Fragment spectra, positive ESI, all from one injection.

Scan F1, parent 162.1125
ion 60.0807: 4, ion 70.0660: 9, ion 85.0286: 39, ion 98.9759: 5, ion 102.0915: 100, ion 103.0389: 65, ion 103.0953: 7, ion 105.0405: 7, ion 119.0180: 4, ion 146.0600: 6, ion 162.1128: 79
Composition C7H16NO3+; not identified further. Estimated probability 1.00. Observed at 16 s.
Peaks:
70.0660 C4H8N+ (loss of C3H8O3)
85.0286 C4H5O2+ (loss of C3H11NO)
102.0915 C5H12NO+ (loss of C2H4O2)
103.0389 C4H7O3+ (loss of C3H9N)
162.1128 precursor

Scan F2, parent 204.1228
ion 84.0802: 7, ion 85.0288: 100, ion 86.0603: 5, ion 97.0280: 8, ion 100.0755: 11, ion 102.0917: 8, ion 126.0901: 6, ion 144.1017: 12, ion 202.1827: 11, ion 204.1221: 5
Composition C9H18NO4+; not identified further. Estimated probability 1.00. Observed at 19 s.
Peaks:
84.0802 C5H10N+
85.0288 C4H5O2+
86.0603 C4H8NO+
97.0280 C5H5O2+
100.0755 C5H10NO+
102.0917 C5H12NO+
126.0901 C7H12NO+ (loss of C2H6O3)
144.1017 C7H14NO2+ (loss of C2H4O2)
204.1221 precursor

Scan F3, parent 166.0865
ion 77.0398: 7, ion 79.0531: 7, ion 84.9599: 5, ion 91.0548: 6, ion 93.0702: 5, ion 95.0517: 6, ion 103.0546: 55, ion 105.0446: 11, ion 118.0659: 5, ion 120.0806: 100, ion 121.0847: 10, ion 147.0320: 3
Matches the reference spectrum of Phenylalanine. Formula C9H11NO2, ion [M+H]+, structure NC(Cc1ccccc1)C(=O)O. Class: Carboxylic acids and derivatives. Observed at 30 s.
Peaks:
79.0531 C6H7+ (piece *c1ccccc1)
91.0548 C7H7+ benzyl/tropylium
93.0702 C7H9+ (piece *Cc1ccccc1)
103.0546 C8H7+ (loss of CH5NO2)
118.0659 C8H8N+ (loss of CH4O2)
120.0806 C8H10N+ phenylalanine immonium

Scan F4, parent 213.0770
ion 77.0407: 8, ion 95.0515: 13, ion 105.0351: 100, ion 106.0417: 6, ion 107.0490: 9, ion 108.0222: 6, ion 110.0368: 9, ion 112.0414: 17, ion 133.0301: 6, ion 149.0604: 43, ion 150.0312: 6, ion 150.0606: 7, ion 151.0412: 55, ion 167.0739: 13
C10H13O5+; most likely C10H12O5 as [M+H]+. No structure assigned. Estimated probability 0.91. Observed at 56 s.
Peaks:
105.0351 C7H5O+
107.0490 C7H7O+
133.0301 C8H5O2+ (loss of C2H8O3)
149.0604 C9H9O2+ (loss of CH2O2 + H2O)

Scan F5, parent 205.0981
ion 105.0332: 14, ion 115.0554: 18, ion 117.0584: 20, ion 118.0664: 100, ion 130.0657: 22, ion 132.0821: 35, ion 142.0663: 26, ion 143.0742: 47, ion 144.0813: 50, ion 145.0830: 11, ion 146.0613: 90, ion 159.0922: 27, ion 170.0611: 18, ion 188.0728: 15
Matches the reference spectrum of Tryptophan. Formula C11H12N2O2, ion [M+H]+, structure NC(Cc1c[nH]c2ccccc12)C(=O)O. Class: Indoles and derivatives. Observed at 59 s.
Peaks:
115.0554 C9H7+ (loss of C2H6N2O2)
118.0664 C8H8N+ (piece *c1c[nH]c2ccccc12)
130.0657 C9H8N+ indolylmethyl (quinolinium)
132.0821 C9H10N+ (piece *Cc1c[nH]c2ccccc12)
142.0663 C10H8N+ (loss of CH5NO2)
144.0813 C10H10N+ (loss of CH3NO2)
146.0613 C9H8NO+ (loss of C2H5NO)
159.0922 C10H11N2+ tryptophan immonium
170.0611 C11H8NO+ (loss of H2O + NH3)
188.0728 C11H10NO2+ (loss of NH3)

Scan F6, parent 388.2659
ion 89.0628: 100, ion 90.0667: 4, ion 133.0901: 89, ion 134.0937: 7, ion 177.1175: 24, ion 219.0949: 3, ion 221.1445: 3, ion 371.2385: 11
Unknown. Observed at 170 s.

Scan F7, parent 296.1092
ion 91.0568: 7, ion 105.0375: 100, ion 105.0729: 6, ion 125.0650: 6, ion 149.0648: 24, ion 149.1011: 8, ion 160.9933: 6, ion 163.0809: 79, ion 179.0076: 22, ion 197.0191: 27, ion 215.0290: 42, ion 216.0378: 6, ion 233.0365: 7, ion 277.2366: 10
Not annotated. Observed at 272 s.

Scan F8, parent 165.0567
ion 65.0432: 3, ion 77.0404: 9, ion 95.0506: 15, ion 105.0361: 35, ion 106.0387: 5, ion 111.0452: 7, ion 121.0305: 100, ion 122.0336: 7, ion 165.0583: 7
Composition C9H9O3+; not identified further. Estimated probability 1.00. Observed at 309 s.
Peaks:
77.0404 C6H5+ (loss of C3H4O3)
95.0506 C6H7O+ (loss of C3H2O2)
111.0452 C6H7O2+ (loss of C3H2O)
121.0305 C7H5O2+ (loss of C2H4O)

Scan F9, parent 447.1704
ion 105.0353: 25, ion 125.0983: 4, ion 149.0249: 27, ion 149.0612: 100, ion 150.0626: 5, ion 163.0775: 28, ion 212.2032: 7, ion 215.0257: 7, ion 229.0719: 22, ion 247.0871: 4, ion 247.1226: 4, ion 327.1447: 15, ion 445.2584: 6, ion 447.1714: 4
Composition C23H27O9+; not identified further. This ion alone may not settle the call. Estimated probability 0.91. Observed at 311 s.
Peaks:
105.0353 C7H5O+
149.0249 C8H5O3+
149.0612 C9H9O2+
163.0775 C10H11O2+
229.0719 C10H13O6+
327.1447 C16H23O7+

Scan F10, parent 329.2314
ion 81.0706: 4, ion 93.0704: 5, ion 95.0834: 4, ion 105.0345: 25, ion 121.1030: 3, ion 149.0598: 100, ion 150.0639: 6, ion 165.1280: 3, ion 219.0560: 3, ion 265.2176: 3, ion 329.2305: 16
Composition C18H33O5+; not identified further. This ion alone may not settle the call. Estimated probability 0.91. Observed at 332 s.
Peaks:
93.0704 C7H9+
105.0345 C7H5O+
149.0598 C9H9O2+
329.2305 precursor

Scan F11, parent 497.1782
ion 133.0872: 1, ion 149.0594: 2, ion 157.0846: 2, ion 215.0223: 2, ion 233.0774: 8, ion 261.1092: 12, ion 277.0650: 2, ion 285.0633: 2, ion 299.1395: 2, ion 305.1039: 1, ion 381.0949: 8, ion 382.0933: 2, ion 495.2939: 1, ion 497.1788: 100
C25H30NaO9+; most likely C25H30O9 as [M+Na]+. No structure assigned. Class: Benzene and substituted derivatives. Estimated probability 0.90. Observed at 337 s.
Peaks:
133.0872 C6H13O3+
233.0774 C11H14NaO4+
261.1092 C13H18NaO4+
285.0633 C12H13O8+
299.1395 C20H20NaO+
305.1039 C16H17O6+
381.0949 C19H18NaO7+
497.1788 precursor

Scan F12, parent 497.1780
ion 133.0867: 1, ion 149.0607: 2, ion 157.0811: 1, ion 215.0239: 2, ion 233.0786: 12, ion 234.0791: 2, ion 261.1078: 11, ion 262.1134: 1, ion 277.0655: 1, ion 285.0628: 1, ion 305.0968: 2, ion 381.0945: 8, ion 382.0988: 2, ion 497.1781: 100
C25H30NaO9+; most likely C25H30O9 as [M+Na]+. No structure assigned. Class: Benzene and substituted derivatives. Estimated probability 0.91. Observed at 338 s.
Peaks:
133.0867 C6H13O3+
149.0607 C9H9O2+
261.1078 C13H18NaO4+
277.0655 C12H14NaO6+
285.0628 C12H13O8+
305.0968 C14H18NaO6+
381.0945 C19H18NaO7+
497.1781 precursor

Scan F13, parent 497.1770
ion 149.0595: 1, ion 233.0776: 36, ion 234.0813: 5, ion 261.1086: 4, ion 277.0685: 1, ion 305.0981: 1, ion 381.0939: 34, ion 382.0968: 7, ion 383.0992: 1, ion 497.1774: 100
C25H30NaO9+; most likely C25H30O9 as [M+Na]+. No structure assigned. Class: Benzene and substituted derivatives. Estimated probability 0.92. Observed at 341 s.
Peaks:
233.0776 C11H14NaO4+
261.1086 C13H18NaO4+
381.0939 C19H18NaO7+
497.1774 precursor

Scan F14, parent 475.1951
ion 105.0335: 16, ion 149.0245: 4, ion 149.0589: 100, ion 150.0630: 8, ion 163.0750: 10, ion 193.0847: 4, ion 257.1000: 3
Composition C25H31O9+; not identified further. Class: Benzene and substituted derivatives. This ion alone may not settle the call. Estimated probability 0.94. Observed at 341 s.
Peaks:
105.0335 C7H5O+
149.0245 C8H5O3+
149.0589 C9H9O2+
163.0750 C10H11O2+

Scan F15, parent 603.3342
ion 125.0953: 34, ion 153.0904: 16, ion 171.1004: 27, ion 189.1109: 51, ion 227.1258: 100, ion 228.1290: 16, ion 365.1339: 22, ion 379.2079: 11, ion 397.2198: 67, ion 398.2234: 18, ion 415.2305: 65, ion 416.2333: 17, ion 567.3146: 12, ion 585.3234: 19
Composition C30H51O12+; not identified further. This ion alone may not settle the call. Estimated probability 0.91. Observed at 350 s.
Peaks:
125.0953 C8H13O+
153.0904 C9H13O2+
171.1004 C9H15O3+
189.1109 C9H17O4+
227.1258 C12H19O4+
379.2079 C21H31O6+
397.2198 C21H33O7+
415.2305 C21H35O8+
567.3146 C30H47O10+ (loss of 2 H2O)
585.3234 C30H49O11+ (loss of H2O)

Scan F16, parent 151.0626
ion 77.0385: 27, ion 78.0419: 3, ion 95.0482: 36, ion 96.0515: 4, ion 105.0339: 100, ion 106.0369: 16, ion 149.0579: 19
C6H7N4O+; most likely C6H6N4O as [M+H]+. No structure assigned. Estimated probability 0.91. Observed at 362 s.

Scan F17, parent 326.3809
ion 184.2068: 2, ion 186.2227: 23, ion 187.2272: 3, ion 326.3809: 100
Didecyl-dimethylammonium, CCCCCCCCCC[N+](C)(C)CCCCCCCCCC or a close isomer (C22H48N, [M]+). Class: Organonitrogen compounds. Estimated probability 0.96. Observed at 474 s.
Candidates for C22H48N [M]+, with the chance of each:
0.96 Didecyl-dimethylammonium, CCCCCCCCCC[N+](C)(C)CCCCCCCCCC
0.04 none of these
Peaks:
184.2068 C12H26N+
186.2227 C12H28N+
326.3809 precursor

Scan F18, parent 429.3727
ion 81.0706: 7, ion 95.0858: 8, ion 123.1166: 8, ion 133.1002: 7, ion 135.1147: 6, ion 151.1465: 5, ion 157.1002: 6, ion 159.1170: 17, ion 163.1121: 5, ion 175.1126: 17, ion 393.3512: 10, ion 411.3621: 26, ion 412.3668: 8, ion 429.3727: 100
C29H49O2+; most likely C29H48O2 as [M+H]+. No structure assigned. Class: Steroids and steroid derivatives. Estimated probability 0.86. Observed at 567 s.
Candidates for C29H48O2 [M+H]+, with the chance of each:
0.24 CCC(CCC(C)C1CCC2C3C(=O)C=C4CC(O)CCC4(C)C3CCC12C)C(C)C
0.10 6alpha-hydroxystigmast-4-en-3-one, CCC(CCC(C)C1CCC2C3CC(O)C4=CC(=O)CCC4(C)C3CCC12C)C(C)C
0.05 CCC(CCC(C)C1CCC2C3C(C=O)=C4CC(O)CCC4(C)C3CCC12C)C(C)C
0.61 none of these
Peaks:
81.0706 C6H9+
95.0858 C7H11+
123.1166 C9H15+
133.1002 C10H13+
151.1465 C11H19+
157.1002 C12H13+
159.1170 C12H15+
163.1121 C11H15O+
175.1126 C12H15O+
393.3512 C29H45+ (loss of 2 H2O)
411.3621 C29H47O+ (loss of H2O)
429.3727 precursor

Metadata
Organism: Homo sapiens
MS platform: maXis
Preparation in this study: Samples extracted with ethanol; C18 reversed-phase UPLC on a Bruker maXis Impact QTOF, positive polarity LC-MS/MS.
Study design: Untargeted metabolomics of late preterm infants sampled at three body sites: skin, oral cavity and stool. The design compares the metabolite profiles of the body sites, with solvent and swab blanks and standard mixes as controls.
Method: C18 RP-UPLC maXis Impact positive mode
Material: feces
Clinical group: healthy late preterm infant
